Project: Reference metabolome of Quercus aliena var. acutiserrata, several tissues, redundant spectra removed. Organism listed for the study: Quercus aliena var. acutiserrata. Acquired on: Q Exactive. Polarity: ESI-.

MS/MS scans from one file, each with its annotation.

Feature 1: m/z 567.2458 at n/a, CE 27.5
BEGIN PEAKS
mass=567.245, height=100 precursor
mass=169.014, height=25 C7H5O5-
mass=61.988, height=21
mass=125.025, height=16 C6H5O3-
mass=123.009, height=12
mass=168.007, height=11 C7H4O5-•
mass=151.004, height=8
mass=59.014, height=7 C2H3O2-
mass=71.014, height=6 C3H3O2-
mass=140.012, height=6 C6H4O4-•
mass=211.025, height=6 C9H7O6-
mass=139.004, height=5
mass=111.009, height=4 C5H3O3-
mass=375.201, height=4
mass=101.025, height=4 C4H5O3-
mass=107.014, height=3
mass=85.030, height=3 C4H5O2-
mass=136.988, height=2
mass=177.041, height=2 C6H9O6-
mass=89.024, height=2 C3H5O3-
mass=497.203, height=2 C24H33O11- (loss of C4H6O)
mass=113.024, height=2 C5H5O3-
mass=271.047, height=2 C11H11O8-
mass=75.009, height=2 C2H3O3-
mass=124.017, height=2
mass=88.988, height=2 C2HO4-
mass=95.014, height=2 C5H3O2-
mass=127.004, height=1 C5H3O4-
mass=72.993, height=1 C2HO3-
mass=73.030, height=1 C3H5O2-
mass=329.052, height=1 C13H13O10-
mass=455.156, height=1 C21H27O11-
mass=141.020, height=1 C6H5O4-
mass=405.146, height=1
mass=83.014, height=1 C4H3O2-
mass=97.030, height=1 C5H5O2-
END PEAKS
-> Composition C28H39O12-; not identified further.

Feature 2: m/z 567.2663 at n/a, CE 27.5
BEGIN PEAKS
mass=567.266, height=100 precursor
mass=59.014, height=69 C2H3O2-
mass=227.129, height=22 C12H19O4-
mass=71.014, height=12 C3H3O2-
mass=135.067, height=11 C5H11O4-
mass=89.025, height=10 C3H5O3-
mass=101.024, height=10 C4H5O3-
mass=297.119, height=7 C11H21O9-
mass=113.025, height=6 C5H5O3-
mass=73.030, height=6 C3H5O2-
mass=225.149, height=5 C13H21O3-
mass=85.030, height=5 C4H5O2-
mass=549.255, height=5 C25H41O13- (loss of H2O)
mass=279.109, height=5 C11H19O8-
mass=209.118, height=4 C12H17O3-
mass=87.045, height=4 C4H7O2-
mass=117.056, height=3 C5H9O3-
mass=119.035, height=3 C4H7O4-
mass=161.045, height=2
mass=228.132, height=2
mass=83.014, height=2
mass=339.128, height=2
mass=57.035, height=2
mass=143.035, height=2
mass=69.035, height=1
mass=99.045, height=1
mass=179.056, height=1
END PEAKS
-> Likely formula C25H44O14 ([M-H]-, ion C25H43O14-).

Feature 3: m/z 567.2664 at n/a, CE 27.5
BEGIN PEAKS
mass=567.266, height=100 precursor
mass=59.014, height=89 C2H3O2-
mass=227.129, height=23 C12H19O4-
mass=71.014, height=18 C3H3O2-
mass=89.025, height=16 C3H5O3-
mass=101.025, height=14 C4H5O3-
mass=135.067, height=14 C5H11O4-
mass=73.030, height=8 C3H5O2-
mass=85.030, height=8 C4H5O2-
mass=297.119, height=8 C11H21O9-
mass=113.025, height=8 C5H5O3-
mass=225.150, height=6 C13H21O3-
mass=119.035, height=5 C4H7O4-
mass=549.255, height=5 C25H41O13- (loss of H2O)
mass=279.109, height=5 C11H19O8-
mass=209.118, height=4 C12H17O3-
mass=83.014, height=3
mass=99.045, height=3
mass=161.046, height=3
mass=61.988, height=2
mass=287.150, height=2
mass=57.035, height=2
mass=87.009, height=2
mass=117.056, height=2
END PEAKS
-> Likely formula C25H44O14 ([M-H]-, ion C25H43O14-).

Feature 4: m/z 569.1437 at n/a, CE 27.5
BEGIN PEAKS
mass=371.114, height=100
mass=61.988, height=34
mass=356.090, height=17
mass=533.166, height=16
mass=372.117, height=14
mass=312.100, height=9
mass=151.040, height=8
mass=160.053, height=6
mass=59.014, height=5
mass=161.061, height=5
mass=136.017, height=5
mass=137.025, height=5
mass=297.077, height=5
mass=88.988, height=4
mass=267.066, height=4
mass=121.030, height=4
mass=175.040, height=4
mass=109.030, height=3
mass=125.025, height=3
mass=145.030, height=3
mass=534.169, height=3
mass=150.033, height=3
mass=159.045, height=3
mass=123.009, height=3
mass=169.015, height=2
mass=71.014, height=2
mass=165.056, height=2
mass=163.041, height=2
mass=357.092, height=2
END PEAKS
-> Unassigned.

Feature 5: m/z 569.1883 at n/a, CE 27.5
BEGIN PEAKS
mass=569.188, height=100 precursor
mass=169.014, height=32 C7H5O5-
mass=125.025, height=24 C6H5O3-
mass=123.009, height=16
mass=166.064, height=15 C9H10O3-•
mass=151.004, height=9
mass=168.007, height=8 C7H4O5-•
mass=59.014, height=7 C2H3O2-
mass=521.203, height=7
mass=107.014, height=6
mass=71.014, height=6 C3H3O2-
mass=181.087, height=6 C10H13O3-
mass=139.004, height=6
mass=96.960, height=5
mass=116.929, height=5
mass=140.012, height=5 C6H4O4-•
mass=89.025, height=4 C3H5O3-
mass=211.025, height=4 C9H7O6-
mass=111.009, height=4 C5H3O3-
mass=165.019, height=4 C8H5O4-
mass=61.988, height=4
mass=121.030, height=3 C7H5O2-
mass=195.066, height=3 C10H11O4-
mass=183.030, height=3 C8H7O5-
mass=225.040, height=3 C10H9O6-
mass=101.025, height=3 C4H5O3-
mass=150.032, height=2
mass=136.988, height=2
mass=313.056, height=2 C13H13O9-
mass=85.030, height=2 C4H5O2-
mass=95.014, height=2 C5H3O2-
mass=165.056, height=2 C9H9O3-
mass=271.045, height=2
mass=141.020, height=2 C6H5O4-
mass=113.025, height=2 C5H5O3-
mass=285.062, height=2 C12H13O8-
END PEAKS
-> Composition C26H33O14-; not identified further.

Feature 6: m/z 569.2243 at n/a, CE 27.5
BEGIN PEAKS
mass=209.082, height=100 C11H13O4-
mass=194.058, height=34 C10H10O4-•
mass=137.025, height=30 C7H5O3-
mass=93.035, height=25 C6H5O-
mass=179.035, height=24 C9H7O4-
mass=61.988, height=21
mass=59.014, height=19 C2H3O2-
mass=569.221, height=17 precursor
mass=161.025, height=15 C9H5O3-
mass=176.048, height=13 C10H8O3-•
mass=397.151, height=11 C19H25O9-
mass=343.140, height=10 C16H23O8-
mass=177.056, height=9 C10H9O3-
mass=179.071, height=9 C10H11O3-
mass=164.048, height=9
mass=210.085, height=7
mass=151.040, height=7 C8H7O3-
mass=191.072, height=7 C11H11O3-
mass=328.117, height=6
mass=163.061, height=6 C6H11O5-
mass=149.025, height=5 C8H5O3-
mass=165.056, height=5 C9H9O3-
mass=71.014, height=4 C3H3O2-
mass=195.064, height=4
mass=89.025, height=4 C3H5O3-
mass=125.024, height=4 C6H5O3-
mass=150.033, height=4
mass=101.025, height=4
mass=163.040, height=4
mass=227.129, height=4
mass=73.029, height=4
mass=103.040, height=4
mass=371.114, height=3
mass=342.132, height=3
mass=165.020, height=3
mass=169.014, height=3
END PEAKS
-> Composition C27H37O13-; not identified further.

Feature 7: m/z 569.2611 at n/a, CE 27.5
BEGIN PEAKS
mass=569.262, height=100 precursor
mass=169.014, height=26 C7H5O5-
mass=125.025, height=20 C6H5O3-
mass=123.009, height=15
mass=151.004, height=11
mass=61.988, height=11
mass=271.046, height=7 C11H11O8-
mass=211.025, height=7 C9H7O6-
mass=168.007, height=6 C7H4O5-•
mass=121.030, height=6 C7H5O2-
mass=59.014, height=5 C2H3O2-
mass=107.014, height=5
mass=71.014, height=4 C3H3O2-
mass=139.004, height=4
mass=88.988, height=3 C2HO4-
mass=140.012, height=3 C6H4O4-•
mass=137.025, height=3 C7H5O3-
mass=101.025, height=2 C4H5O3-
mass=111.009, height=2 C5H3O3-
mass=75.009, height=2 C2H3O3-
mass=507.245, height=2
mass=95.014, height=2 C5H3O2-
mass=141.020, height=2 C6H5O4-
mass=313.055, height=2
mass=85.030, height=2 C4H5O2-
mass=124.017, height=2
mass=135.045, height=2 C8H7O2-
mass=136.989, height=2
mass=165.056, height=1 C9H9O3-
mass=373.129, height=1
mass=150.032, height=1
mass=170.018, height=1
mass=83.014, height=1 C4H3O2-
mass=89.024, height=1 C3H5O3-
mass=113.024, height=1 C5H5O3-
mass=195.066, height=1 C10H11O4-
END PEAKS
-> Composition C28H41O12-; not identified further.

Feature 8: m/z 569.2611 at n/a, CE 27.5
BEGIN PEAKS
mass=569.261, height=100 precursor
mass=169.014, height=63 C7H5O5-
mass=125.025, height=40 C6H5O3-
mass=177.041, height=25 C6H9O6-
mass=123.009, height=8
mass=61.988, height=8
mass=107.014, height=8
mass=75.009, height=6 C2H3O3-
mass=151.004, height=6
mass=329.052, height=5 C13H13O10-
mass=71.014, height=4 C3H3O2-
mass=59.014, height=4 C2H3O2-
mass=85.030, height=3 C4H5O2-
mass=170.018, height=3
mass=211.025, height=3 C9H7O6-
mass=101.025, height=3 C4H5O3-
mass=139.004, height=2
mass=168.007, height=2
mass=159.030, height=2
mass=129.020, height=2
mass=137.025, height=2
mass=140.012, height=2
mass=271.045, height=2
mass=69.035, height=1
mass=111.009, height=1
mass=126.028, height=1
mass=97.030, height=1
mass=141.020, height=1
mass=95.014, height=1
END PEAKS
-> Composition C28H41O12-; not identified further.

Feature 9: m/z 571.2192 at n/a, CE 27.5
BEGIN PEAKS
mass=165.056, height=100 C9H9O3-
mass=150.032, height=85 C8H6O3-•
mass=195.066, height=68 C10H11O4-
mass=345.134, height=47 C19H21O6-
mass=357.134, height=17 C20H21O6-
mass=149.025, height=15 C8H5O3-
mass=122.038, height=13 C7H6O2-•
mass=59.014, height=12 C2H3O2-
mass=330.111, height=11 C18H18O6-•
mass=124.017, height=11 C6H4O3-•
mass=139.040, height=8 C7H7O3-
mass=180.043, height=7
mass=327.087, height=7 C18H15O6-
mass=375.145, height=6 C20H23O7-
mass=227.129, height=6 C12H19O4-
mass=61.988, height=6
mass=311.093, height=5 C18H15O5-
mass=121.030, height=5 C7H5O2-
mass=346.138, height=5
mass=166.059, height=5
mass=151.036, height=4
mass=123.009, height=4
mass=196.070, height=4
mass=93.035, height=4
mass=315.087, height=3
mass=164.048, height=3
mass=297.077, height=3
mass=358.138, height=3
mass=256.037, height=3
mass=312.099, height=2
mass=371.113, height=2
mass=326.116, height=2
mass=342.111, height=2
mass=523.197, height=2
END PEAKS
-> Likely formula C30H36O11 ([M-H]-, ion C30H35O11-).

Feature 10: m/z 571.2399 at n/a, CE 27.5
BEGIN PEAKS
mass=571.240, height=100 precursor
mass=124.017, height=87 C6H4O3-•
mass=59.014, height=81 C2H3O2-
mass=139.040, height=57 C7H7O3-
mass=227.129, height=44 C12H19O4-
mass=371.114, height=22
mass=61.988, height=19
mass=123.009, height=16
mass=553.229, height=11 C27H37O12- (loss of H2O)
mass=283.082, height=11 C13H15O7-
mass=138.033, height=11 C7H6O3-•
mass=71.014, height=10 C3H3O2-
mass=225.150, height=9 C13H21O3-
mass=150.033, height=8
mass=165.056, height=8 C9H9O3-
mass=125.026, height=7
mass=85.030, height=7 C4H5O2-
mass=73.030, height=6 C3H5O2-
mass=209.119, height=6 C12H17O3-
mass=101.025, height=6 C4H5O3-
mass=345.136, height=5 C19H21O6-
mass=83.014, height=4 C4H3O2-
mass=300.999, height=4
mass=356.089, height=4
mass=113.025, height=4 C5H5O3-
mass=372.119, height=3
mass=269.140, height=3
mass=554.236, height=3
mass=207.138, height=3
mass=228.132, height=3
mass=140.044, height=3
mass=533.168, height=3
mass=121.030, height=2
mass=95.014, height=2
mass=287.150, height=2
mass=151.040, height=2
END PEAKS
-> Composition C27H39O13-; not identified further.

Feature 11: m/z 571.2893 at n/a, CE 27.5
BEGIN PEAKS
mass=571.289, height=100 precursor
mass=255.233, height=69 C16H31O2-
mass=78.959, height=57 O3P-
mass=152.996, height=52 C3H6O5P-
mass=241.012, height=29 C6H10O8P-
mass=96.970, height=12 H2O4P-
mass=315.049, height=8 C9H16O10P-
mass=256.236, height=7
mass=391.225, height=5 C19H36O6P-
mass=223.000, height=2
END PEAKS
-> lysophosphatidylinositol; LPI 16:0; C25H49O12P; [M-H]-.

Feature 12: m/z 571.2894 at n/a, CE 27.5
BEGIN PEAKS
mass=571.289, height=100 precursor
mass=255.233, height=69 C16H31O2-
mass=78.959, height=55 O3P-
mass=152.996, height=54 C3H6O5P-
mass=241.012, height=28 C6H10O8P-
mass=96.970, height=13 H2O4P-
mass=315.048, height=8 C9H16O10P-
mass=256.236, height=7
mass=145.030, height=6 C9H5O2-
mass=391.225, height=5 C19H36O6P-
mass=223.001, height=2
mass=61.988, height=2
END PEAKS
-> [M-H]- of LPI 16:0, C25H49O12P (rule-based lipid annotation).

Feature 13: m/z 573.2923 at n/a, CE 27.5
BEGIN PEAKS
mass=59.014, height=100 C2H3O2-
mass=149.046, height=72 C5H9O5-
mass=89.025, height=69 C3H5O3-
mass=131.035, height=54 C5H7O4-
mass=71.014, height=42 C3H3O2-
mass=191.056, height=35 C7H11O6-
mass=101.025, height=33 C4H5O3-
mass=113.025, height=9 C5H5O3-
mass=85.030, height=7 C4H5O2-
mass=61.988, height=6
mass=119.035, height=6 C4H7O4-
mass=251.077, height=5 C9H15O8-
mass=311.098, height=5 C11H19O10-
mass=99.009, height=5 C4H3O3-
mass=221.067, height=4 C8H13O7-
mass=513.270, height=4 C26H41O10- (loss of C2H4O2)
mass=73.030, height=4 C3H5O2-
mass=58.006, height=3
mass=381.228, height=3
mass=129.020, height=3
mass=83.014, height=2
mass=150.049, height=2
mass=72.993, height=2
mass=161.046, height=2
mass=125.025, height=2
END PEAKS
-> Composition C28H45O12-; not identified further.

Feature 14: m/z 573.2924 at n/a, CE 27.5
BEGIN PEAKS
mass=59.014, height=100 C2H3O2-
mass=381.228, height=91 C21H33O6-
mass=71.014, height=67 C3H3O2-
mass=513.270, height=62 C26H41O10- (loss of C2H4O2)
mass=131.035, height=52 C5H7O4-
mass=101.025, height=45 C4H5O3-
mass=89.025, height=35 C3H5O3-
mass=113.025, height=27 C5H5O3-
mass=161.046, height=27 C6H9O5-
mass=85.030, height=26 C4H5O2-
mass=61.988, height=21
mass=73.029, height=14 C3H5O2-
mass=514.273, height=13
mass=382.232, height=12
mass=119.035, height=11
mass=99.009, height=9 C4H3O3-
mass=83.014, height=6
mass=179.056, height=6
mass=149.046, height=6 C5H9O5-
mass=143.035, height=5 C6H7O4-
mass=95.014, height=5
mass=159.030, height=5 C6H7O5-
mass=191.055, height=4 C7H11O6-
mass=72.993, height=3
mass=125.025, height=3
mass=55.019, height=3
mass=177.020, height=3
mass=209.118, height=2
mass=58.006, height=2
mass=573.294, height=2 precursor
mass=87.009, height=2
mass=78.959, height=2
END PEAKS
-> Level 3: related to the [M+CH3COO]- ion of a known compound, CC1(C)C2CC=C(COC3OC(COC4OCC(O)(CO)C4O)C(O)C(O)C3O)C1C2, with +C5H8 (+68.0626 Da). Ion C28H45O12-, neutral C26H42O10. The scaffold is a hypothesis.

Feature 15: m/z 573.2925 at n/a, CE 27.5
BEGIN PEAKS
mass=381.228, height=100 C21H33O6-
mass=59.014, height=74 C2H3O2-
mass=71.014, height=60 C3H3O2-
mass=513.270, height=57 C26H41O10- (loss of C2H4O2)
mass=101.025, height=53 C4H5O3-
mass=131.035, height=37 C5H7O4-
mass=89.025, height=34 C3H5O3-
mass=149.046, height=25 C5H9O5-
mass=85.030, height=24 C4H5O2-
mass=113.025, height=23 C5H5O3-
mass=161.046, height=21 C6H9O5-
mass=73.030, height=16 C3H5O2-
mass=61.988, height=14
mass=382.231, height=12
mass=514.274, height=11
mass=83.014, height=8
mass=99.009, height=8 C4H3O3-
mass=191.056, height=6 C7H11O6-
mass=119.035, height=4
mass=55.019, height=4
mass=143.036, height=4 C6H7O4-
mass=95.014, height=3
mass=159.030, height=3 C6H7O5-
mass=72.993, height=3
mass=87.009, height=3
mass=125.025, height=2
mass=58.006, height=2
END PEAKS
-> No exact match. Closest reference: a known compound, CC1(C)C2CC=C(COC3OC(COC4OCC(O)(CO)C4O)C(O)C(O)C3O)C1C2 ([M+CH3COO]- 505.2291), shifted by +68.0626 (+C5H8). That gives C26H42O10 ([M+CH3COO]-). The formula is firmer than the structure.

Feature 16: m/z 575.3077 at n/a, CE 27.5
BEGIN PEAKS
mass=383.244, height=100 C21H35O6-
mass=59.014, height=95 C2H3O2-
mass=515.286, height=83 C26H43O10- (loss of C2H4O2)
mass=71.014, height=66 C3H3O2-
mass=131.035, height=62 C5H7O4-
mass=101.025, height=50 C4H5O3-
mass=161.046, height=32 C6H9O5-
mass=113.025, height=29 C5H5O3-
mass=85.030, height=29 C4H5O2-
mass=73.029, height=18 C3H5O2-
mass=89.024, height=17 C3H5O3-
mass=61.988, height=17
mass=516.289, height=12
mass=384.247, height=12
mass=83.014, height=9 C4H3O2-
mass=99.009, height=9 C4H3O3-
mass=159.030, height=5 C6H7O5-
mass=95.014, height=5 C5H3O2-
mass=143.035, height=4 C6H7O4-
mass=119.035, height=4
mass=55.019, height=4
mass=57.034, height=3
mass=125.025, height=2
mass=58.006, height=2
mass=87.009, height=2
mass=149.045, height=2
mass=72.993, height=2
END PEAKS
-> Composition C28H47O12-; not identified further.

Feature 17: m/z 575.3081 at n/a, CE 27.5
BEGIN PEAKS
mass=59.014, height=100 C2H3O2-
mass=383.244, height=97 C21H35O6-
mass=71.014, height=68 C3H3O2-
mass=61.988, height=62
mass=131.035, height=58 C5H7O4-
mass=161.046, height=50 C6H9O5-
mass=101.025, height=47 C4H5O3-
mass=85.030, height=33 C4H5O2-
mass=515.286, height=32 C26H43O10- (loss of C2H4O2)
mass=113.025, height=30 C5H5O3-
mass=73.030, height=20 C3H5O2-
mass=99.009, height=12 C4H3O3-
mass=384.248, height=11
mass=89.025, height=11 C3H5O3-
mass=83.014, height=8 C4H3O2-
mass=159.030, height=7 C6H7O5-
mass=95.014, height=5 C5H3O2-
mass=516.289, height=5
mass=143.036, height=4
mass=125.025, height=3
mass=55.019, height=3
mass=78.959, height=3
mass=211.134, height=3
mass=57.034, height=3
mass=72.993, height=2
mass=152.996, height=2
mass=119.035, height=2
mass=97.030, height=2
mass=87.009, height=2
END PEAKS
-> Composition C28H47O12-; not identified further.

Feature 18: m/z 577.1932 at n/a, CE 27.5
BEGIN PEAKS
mass=577.194, height=100 precursor
mass=168.007, height=55 C7H4O5-•
mass=125.025, height=54 C6H5O3-
mass=61.988, height=26
mass=149.996, height=24
mass=59.014, height=15 C2H3O2-
mass=124.017, height=15 C6H4O3-•
mass=169.014, height=9 C7H5O5-
mass=71.014, height=8 C3H3O2-
mass=123.009, height=7
mass=101.024, height=5 C4H5O3-
mass=137.025, height=4 C7H5O3-
mass=89.024, height=4 C3H5O3-
mass=113.025, height=4 C5H5O3-
mass=307.141, height=3 C13H23O8-
mass=85.030, height=3 C4H5O2-
mass=313.058, height=3 C13H13O9-
mass=69.034, height=3 C4H5O-
mass=95.014, height=3 C5H3O2-
mass=517.304, height=3
mass=97.030, height=3 C5H5O2-
mass=73.030, height=2 C3H5O2-
mass=83.014, height=2
mass=219.139, height=2
mass=496.186, height=2
mass=109.030, height=2
mass=151.003, height=2
mass=161.025, height=2
mass=331.068, height=2
mass=126.028, height=2
mass=96.960, height=2
mass=88.988, height=2
mass=107.014, height=2
mass=145.087, height=2
mass=211.025, height=1
mass=119.035, height=1
END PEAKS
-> Composition C28H33O13-; not identified further.
